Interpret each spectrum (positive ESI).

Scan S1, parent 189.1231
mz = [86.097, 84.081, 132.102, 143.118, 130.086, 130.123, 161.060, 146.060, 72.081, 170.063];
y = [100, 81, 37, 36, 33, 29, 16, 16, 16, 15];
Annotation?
Ion formula C8H17N2O3+; adduct and structure open. Class: Carboxylic acids and derivatives. Eluted at 34 s.
Peaks:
  72.081 = C4H10N+
  84.081 = C5H10N+
  86.097 = C5H12N+
  130.086 = C6H12NO2+ loss of C2H5NO
  130.123 = C7H16NO+ loss of CHNO2
  132.102 = C6H14NO2+ loss of C2H3NO
  143.118 = C7H15N2O+ loss of CH2O2

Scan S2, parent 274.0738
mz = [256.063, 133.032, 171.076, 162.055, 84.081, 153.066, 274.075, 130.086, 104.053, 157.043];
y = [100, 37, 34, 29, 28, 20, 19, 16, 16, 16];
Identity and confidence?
Likely formula C11H15NO5S ([M+H]+, ion C11H16NO5S+). Class: Carboxylic acids and derivatives. Eluted at 34 s.
Peaks:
  84.081 = C5H10N+
  104.053 = C4H10NS+
  130.086 = C6H12NO2+
  133.032 = C5H9O2S+
  162.055 = C9H8NO2+
  256.063 = C11H14NO4S+ loss of H2O
  274.075 = C11H16NO5S+ (precursor)
Ranked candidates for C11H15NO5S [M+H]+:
  CSCCC(NC(=O)c1ccc(CO)o1)C(=O)O (in silico): 16%
  other: 84%

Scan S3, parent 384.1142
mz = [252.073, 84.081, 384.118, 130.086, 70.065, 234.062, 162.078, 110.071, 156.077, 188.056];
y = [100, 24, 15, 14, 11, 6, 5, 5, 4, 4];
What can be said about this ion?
C14H17N5O8, [M+H]+: S-N6-succinyladenosine or an isomer (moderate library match). O=C(O)CC(Nc1ncnc2c1ncn2C1OC(CO)C(O)C1O)C(=O)O. Class: Purine nucleosides. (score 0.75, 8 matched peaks). Eluted at 35 s.
Peaks:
  162.078 = C7H8N5+
  188.056 = C8H6N5O+
  234.062 = C9H8N5O3+
  252.073 = C9H10N5O4+
  384.118 = C14H18N5O8+ (precursor)

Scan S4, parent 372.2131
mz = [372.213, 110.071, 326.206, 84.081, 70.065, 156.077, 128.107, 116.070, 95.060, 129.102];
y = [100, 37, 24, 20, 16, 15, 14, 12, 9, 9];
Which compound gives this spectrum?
Ion formula C17H30N3O6+; adduct and structure open. Class: Carboxylic acids and derivatives. Eluted at 35 s.
Peaks:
  70.065 = C4H8N+
  84.081 = C5H10N+
  95.060 = C5H7N2+
  110.071 = C5H8N3+
  116.070 = C5H10NO2+
  128.107 = C7H14NO+
  129.102 = C6H13N2O+
  156.077 = C6H10N3O2+
  326.206 = C16H28N3O4+ loss of CH2O2
  372.213 = C17H30N3O6+ (precursor)

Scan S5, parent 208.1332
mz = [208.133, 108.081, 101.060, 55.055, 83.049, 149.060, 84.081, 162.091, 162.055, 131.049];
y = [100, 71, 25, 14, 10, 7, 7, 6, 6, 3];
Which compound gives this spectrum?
Ion formula C12H18NO2+; adduct and structure open. Eluted at 36 s.
Peaks:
  55.055 = C4H7+
  83.049 = C5H7O+
  84.081 = C5H10N+
  101.060 = C5H9O2+
  108.081 = C7H10N+
  131.049 = C9H7O+ loss of C3H11NO
  149.060 = C9H9O2+ loss of C3H9N
  162.091 = C10H12NO+ loss of C2H6O
  208.133 = C12H18NO2+ (precursor)

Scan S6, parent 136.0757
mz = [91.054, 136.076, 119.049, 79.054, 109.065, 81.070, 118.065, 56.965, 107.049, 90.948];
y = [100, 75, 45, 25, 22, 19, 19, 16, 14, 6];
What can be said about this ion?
Ion formula C8H10NO+; adduct and structure open. May be an in-source fragment. Eluted at 37 s.
Peaks:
  79.054 = C6H7+ loss of C2H3NO
  81.070 = C6H9+ loss of C2HNO
  91.054 = C7H7+ loss of CH3NO
  107.049 = C7H7O+ loss of CH3N
  109.065 = C7H9O+ loss of HCN
  118.065 = C8H8N+ loss of H2O
  119.049 = C8H7O+ loss of NH3
  136.076 = C8H10NO+ (precursor)

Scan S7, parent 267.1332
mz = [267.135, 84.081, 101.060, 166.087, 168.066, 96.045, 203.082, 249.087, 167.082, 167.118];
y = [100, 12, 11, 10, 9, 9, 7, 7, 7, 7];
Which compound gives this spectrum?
Ion formula C13H19N2O4+; adduct and structure open. Eluted at 39 s.
Peaks:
  84.081 = C5H10N+
  96.045 = C5H6NO+
  101.060 = C5H9O2+
  166.087 = C9H12NO2+
  167.082 = C8H11N2O2+
  167.118 = C9H15N2O+
  168.066 = C8H10NO3+ loss of C5H9NO
  203.082 = C11H11N2O2+ loss of C2H8O2
  267.135 = C13H19N2O4+ (precursor)

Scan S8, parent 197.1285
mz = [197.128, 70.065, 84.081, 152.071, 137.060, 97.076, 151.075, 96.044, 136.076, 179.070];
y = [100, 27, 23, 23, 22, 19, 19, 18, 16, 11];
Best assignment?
Ion formula C10H17N2O2+; adduct and structure open. Eluted at 40 s.
Peaks:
  70.065 = C4H8N+
  84.081 = C5H10N+
  96.044 = C5H6NO+
  97.076 = C5H9N2+
  136.076 = C8H10NO+ loss of C2H7NO
  137.060 = C8H9O2+ loss of C2H8N2
  151.075 = C9H11O2+ loss of CH6N2
  152.071 = C8H10NO2+ loss of C2H7N
  197.128 = C10H17N2O2+ (precursor)

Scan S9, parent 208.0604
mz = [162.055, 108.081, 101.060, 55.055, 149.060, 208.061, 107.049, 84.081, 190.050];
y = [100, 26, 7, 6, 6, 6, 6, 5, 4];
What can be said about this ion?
Likely formula C10H9NO4 ([M+H]+, ion C10H10NO4+). Eluted at 40 s.
Peaks:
  55.055 = C4H7+
  107.049 = C7H7O+
  108.081 = C7H10N+ loss of C3O4
  149.060 = C9H9O2+ loss of CHNO2
  162.055 = C9H8NO2+ loss of CH2O2
  190.050 = C10H8NO3+ loss of H2O
  208.061 = C10H10NO4+ (precursor)

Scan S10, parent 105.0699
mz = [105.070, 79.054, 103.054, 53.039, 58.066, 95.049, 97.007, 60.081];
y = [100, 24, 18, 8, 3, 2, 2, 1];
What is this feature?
Ion formula C8H9+; adduct and structure open. Eluted at 40 s.
Peaks:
  53.039 = C4H5+ loss of C4H4
  79.054 = C6H7+ loss of C2H2
  105.070 = C8H9+ (precursor)

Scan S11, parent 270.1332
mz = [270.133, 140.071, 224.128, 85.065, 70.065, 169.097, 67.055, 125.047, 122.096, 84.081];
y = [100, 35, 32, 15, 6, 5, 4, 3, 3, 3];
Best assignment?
Ion formula probably C13H20NO5+. Eluted at 42 s.
Peaks:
  67.055 = C5H7+
  70.065 = C4H8N+
  84.081 = C5H10N+
  85.065 = C5H9O+
  122.096 = C8H12N+
  140.071 = C7H10NO2+
  224.128 = C12H18NO3+ loss of CH2O2
  270.133 = C13H20NO5+ (precursor)

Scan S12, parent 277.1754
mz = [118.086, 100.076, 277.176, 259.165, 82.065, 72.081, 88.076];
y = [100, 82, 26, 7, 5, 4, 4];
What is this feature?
Likely formula C12H24N2O5 ([M+H]+, ion C12H25N2O5+). Class: Carboxylic acids and derivatives. Eluted at 43 s.
Peaks:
  72.081 = C4H10N+
  82.065 = C5H8N+
  100.076 = C5H10NO+
  118.086 = C5H12NO2+
  259.165 = C12H23N2O4+ loss of H2O
  277.176 = C12H25N2O5+ (precursor)

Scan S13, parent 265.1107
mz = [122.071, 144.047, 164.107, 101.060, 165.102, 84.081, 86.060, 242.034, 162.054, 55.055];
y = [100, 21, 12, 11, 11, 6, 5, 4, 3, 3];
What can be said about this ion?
Ion formula C12H17N4OS+; adduct and structure open. Class: Diazines. Eluted at 45 s.
Peaks:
  84.081 = C5H10N+
  86.060 = C4H8NO+
  122.071 = C6H8N3+
  144.047 = C6H10NOS+
  164.107 = C10H14NO+
  165.102 = C9H13N2O+

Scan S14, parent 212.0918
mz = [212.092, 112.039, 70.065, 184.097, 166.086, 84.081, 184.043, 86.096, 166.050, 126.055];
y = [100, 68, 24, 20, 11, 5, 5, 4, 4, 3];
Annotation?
Ion formula probably C10H14NO4+. Eluted at 49 s.
Peaks:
  70.065 = C4H8N+
  84.081 = C5H10N+
  112.039 = C5H6NO2+
  126.055 = C6H8NO2+ loss of C4H6O2
  166.050 = C8H8NO3+ loss of C2H6O
  166.086 = C9H12NO2+ loss of CH2O2
  184.097 = C9H14NO3+ loss of CO
  212.092 = C10H14NO4+ (precursor)
Ranked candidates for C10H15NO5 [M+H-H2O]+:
  1-(4-carboxybutanoyl)pyrrolidine-2-carboxylic acid, O=C(O)CCCC(=O)N1CCCC1C(=O)O: 13%
  CC(CC(=O)O)C(=O)N1CCCC1C(=O)O: 7%
  1-[(3R)-3-carboxybutanoyl]pyrrolidine-2-carboxylic acid, CC(CC(=O)N1CCCC1C(=O)O)C(=O)O: 5%
  other: 75%

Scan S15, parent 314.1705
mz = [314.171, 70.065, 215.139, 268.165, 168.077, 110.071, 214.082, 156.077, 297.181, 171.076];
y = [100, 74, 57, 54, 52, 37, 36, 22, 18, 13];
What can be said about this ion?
Likely formula C14H23N3O5 ([M+H]+, ion C14H24N3O5+). Class: Carboxylic acids and derivatives. Eluted at 49 s.
Peaks:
  70.065 = C4H8N+
  110.071 = C5H8N3+
  156.077 = C6H10N3O2+
  168.077 = C7H10N3O2+
  171.076 = C7H11N2O3+
  214.082 = C8H12N3O4+
  215.139 = C10H19N2O3+ loss of C4H5NO2
  268.165 = C13H22N3O3+ loss of CH2O2
  314.171 = C14H24N3O5+ (precursor)

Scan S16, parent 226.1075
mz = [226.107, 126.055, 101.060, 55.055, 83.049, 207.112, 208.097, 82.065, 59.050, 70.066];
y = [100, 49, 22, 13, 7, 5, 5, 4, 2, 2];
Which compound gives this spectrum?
Likely formula C11H15NO4 ([M+H]+, ion C11H16NO4+). Eluted at 52 s.
Peaks:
  55.055 = C4H7+
  59.050 = C3H7O+
  82.065 = C5H8N+
  83.049 = C5H7O+
  101.060 = C5H9O2+
  126.055 = C6H8NO2+
  208.097 = C11H14NO3+ loss of H2O
  226.107 = C11H16NO4+ (precursor)
Ranked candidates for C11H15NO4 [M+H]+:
  5-(3-hydroxy-2-methyl-4-oxo-1-pyridinyl)pentanoic acid, Cc1c(O)c(=O)ccn1CCCCC(=O)O: 17%
  Cc1cc(O)cc(=O)n1CCCCC(=O)O (in silico): 6%
  other: 77%

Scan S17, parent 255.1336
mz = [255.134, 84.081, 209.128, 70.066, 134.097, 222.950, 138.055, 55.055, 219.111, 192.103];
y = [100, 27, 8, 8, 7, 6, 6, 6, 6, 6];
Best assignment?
Ion formula C12H19N2O4+; adduct and structure open. Class: Carboxylic acids and derivatives. Eluted at 56 s.
Peaks:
  55.055 = C4H7+
  70.066 = C4H8N+
  84.081 = C5H10N+
  134.097 = C9H12N+
  138.055 = C7H8NO2+
  192.103 = C11H14NO2+ loss of CH5NO2
  209.128 = C11H17N2O2+ loss of CH2O2
  255.134 = C12H19N2O4+ (precursor)

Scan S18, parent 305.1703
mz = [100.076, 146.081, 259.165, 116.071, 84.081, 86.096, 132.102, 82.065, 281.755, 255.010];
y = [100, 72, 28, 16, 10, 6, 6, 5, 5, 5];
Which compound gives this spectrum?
Likely formula C13H24N2O6 ([M+H]+, ion C13H25N2O6+). Class: Carboxylic acids and derivatives. Eluted at 57 s.
Peaks:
  82.065 = C5H8N+
  84.081 = C5H10N+
  86.096 = C5H12N+
  100.076 = C5H10NO+
  116.071 = C5H10NO2+
  132.102 = C6H14NO2+
  146.081 = C6H12NO3+
  259.165 = C12H23N2O4+ loss of CH2O2
Ranked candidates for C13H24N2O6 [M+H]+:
  CCC(C)C(NC(=O)C(NC(C)C(=O)O)C(C)O)C(=O)O (in silico): 5%
  CCC(C)C(NC(=O)C(C)NC(C(=O)O)C(C)O)C(=O)O (in silico): 5%
  other: 90%

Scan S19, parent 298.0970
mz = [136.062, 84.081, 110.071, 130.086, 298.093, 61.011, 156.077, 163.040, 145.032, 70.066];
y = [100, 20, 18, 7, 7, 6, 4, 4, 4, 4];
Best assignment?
Best structure, with high confidence: 5'-methylthioadenosine, CSCC1OC(n2cnc3c(N)ncnc32)C(O)C1O (C11H15N5O3S, [M+H]+). Class: 5'-deoxyribonucleosides. Eluted at 57 s.
Peaks:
  61.011 = C2H5S+
  84.081 = C5H10N+
  110.071 = C5H8N3+
  130.086 = C6H12NO2+
  136.062 = C5H6N5+ protonated adenine
  156.077 = C6H10N3O2+
  298.093 = C11H16N5O3S+ (precursor)
Ranked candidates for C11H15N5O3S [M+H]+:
  5'-methylthioadenosine, CSCC1OC(n2cnc3c(N)ncnc32)C(O)C1O: 90%
  other: 10%

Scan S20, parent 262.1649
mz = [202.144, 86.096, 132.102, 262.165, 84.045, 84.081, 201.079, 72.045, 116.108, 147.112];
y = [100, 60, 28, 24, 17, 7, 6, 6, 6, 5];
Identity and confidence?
Ion formula C12H24NO5+; adduct and structure open. Eluted at 60 s.
Peaks:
  72.045 = C3H6NO+
  84.045 = C4H6NO+
  84.081 = C5H10N+
  86.096 = C5H12N+
  116.108 = C6H14NO+
  132.102 = C6H14NO2+
  202.144 = C10H20NO3+ loss of C2H4O2
  262.165 = C12H24NO5+ (precursor)

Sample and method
Organism or sample type: Mus musculus
Acquired on: Q Exactive
Latitude and longitude as deposited: 42.06 N, 87.67 W
Treatment: MV
Extract: methanol-water (1:1)
Time: surgery
Sleep: sleep deprivation
Method: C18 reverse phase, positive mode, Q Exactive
Strain: C57BL/6N
Material: stool
Data set: ONR Primary - Stool
